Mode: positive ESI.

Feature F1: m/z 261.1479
79.0543	328	C6H7+
81.0699	146	C6H9+
85.0284	260	C4H5O2+
91.0542	278	C7H7+
99.0803	366	C6H11O+
105.0698	999	C8H9+
109.0646	183	C7H9O+
117.0697	293	C9H9+
123.0802	228	C8H11O+
129.0697	734	C10H9+
131.0854	276	C10H11+
141.0698	185	C11H9+
143.0851	241	C11H11+
145.1010	213	C11H13+
149.0959	226	C10H13O+
155.0852	244	C12H11+
159.0804	443	C11H11O+
173.0956	195	C12H13O+
183.1167	150	C14H15+
197.1323	215	C15H17+
201.1270	155	C14H17O+
261.1483	182	precursor
Assignment: Ion formula C16H21O3+; adduct and structure open. Elutes at 4.9 min.

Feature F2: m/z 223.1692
85.1012	92	C6H13+
111.0439	391	C6H7O2+
123.0438	31	C7H7O2+
139.0751	741	C8H11O2+
153.0908	653	C9H13O2+
167.1064	31	C10H15O2+
181.1218	117	C11H17O2+
223.1691	999	precursor
Assignment: Ion formula C14H23O2+; adduct and structure open. Elutes at 4.9 min.

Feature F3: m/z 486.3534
86.0964	999	C5H12N+
120.0438	74	C7H6NO+
141.0700	83	C11H9+
155.0853	48	C12H11+
178.0318	232
181.1003	127	C14H13+
203.1385	285	C9H19N2O3+
206.0261	154
207.1164	51	C16H15+
208.0418	247
225.1270	106	C16H17O+
256.2263	210	C15H30NO2+
284.2224	186	C16H30NO3+
Assignment: Likely formula C25H47N3O6 ([M+H]+, ion C25H48N3O6+). Elutes at 4.9 min.

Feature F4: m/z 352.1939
152.1066	44	C9H14NO+
154.0319	49	C7H8NOS+
176.1066	41	C11H14NO+
196.0787	687	C10H14NOS+
218.1900	48	C15H24N+
222.0945	285	C12H16NOS+
238.1256	82	C13H20NOS+
246.1844	64	C16H24NO+
252.1776	160	C15H26NS+
264.1414	51	C15H22NOS+
265.1487	43
268.0996	372	C13H18NO3S+
280.1723	999	C16H26NOS+
306.1875	230	C18H28NOS+
352.1936	416	precursor
Assignment: Likely formula C19H29NO3S ([M+H]+, ion C19H30NO3S+). Elutes at 4.9 min.

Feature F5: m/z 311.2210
85.1012	42	C6H13+
111.0439	41	C6H7O2+
120.0442	52
125.0959	89	C8H13O+
153.0908	147	C9H13O2+
181.1220	102	C11H17O2+
190.0317	45
194.0267	206
195.1376	76	C12H19O2+
237.2210	77	C16H29O+
265.2157	621	C17H29O2+
293.2104	999	C18H29O3+
Assignment: Ion formula C18H31O4+; adduct and structure open. Elutes at 4.9 min.

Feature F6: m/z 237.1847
79.0543	65	C6H7+
81.0699	76	C6H9+
85.1012	151	C6H13+
93.0698	133	C7H9+
95.0854	111	C7H11+
107.0854	104	C8H11+
113.0959	139	C7H13O+
119.0854	45	C9H11+
121.1010	110	C9H13+
125.0959	77	C8H13O+
131.0855	39
135.1166	64	C10H15+
139.1116	79	C9H15O+
145.1010	66
151.1115	62	C10H15O+
153.0909	382	C9H13O2+
159.1168	51	C12H15+
163.1116	100	C11H15O+
201.1635	48	C15H21+
209.1897	65	C14H25O+
219.1742	151	C15H23O+
237.1846	999	precursor
Assignment: Ion formula C15H25O2+; adduct and structure open. Elutes at 5.0 min.

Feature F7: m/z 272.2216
85.1012	179	C6H13+
113.0959	232	C7H13O+
153.0909	86
219.1742	55	C15H23O+
237.1847	999	C15H25O2+
Assignment: Likely formula C15H26O3 ([M+NH4]+, ion C15H30NO3+). Elutes at 5.0 min.

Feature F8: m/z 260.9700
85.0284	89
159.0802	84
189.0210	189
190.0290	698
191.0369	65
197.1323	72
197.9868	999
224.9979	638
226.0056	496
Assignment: Unknown. Elutes at 5.0 min.

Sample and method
Source: Pseudomonas
Instrument: Q Exactive
Study: Fractions Pseudomonas
Keywords: Bioactivity guided fractionation
Repository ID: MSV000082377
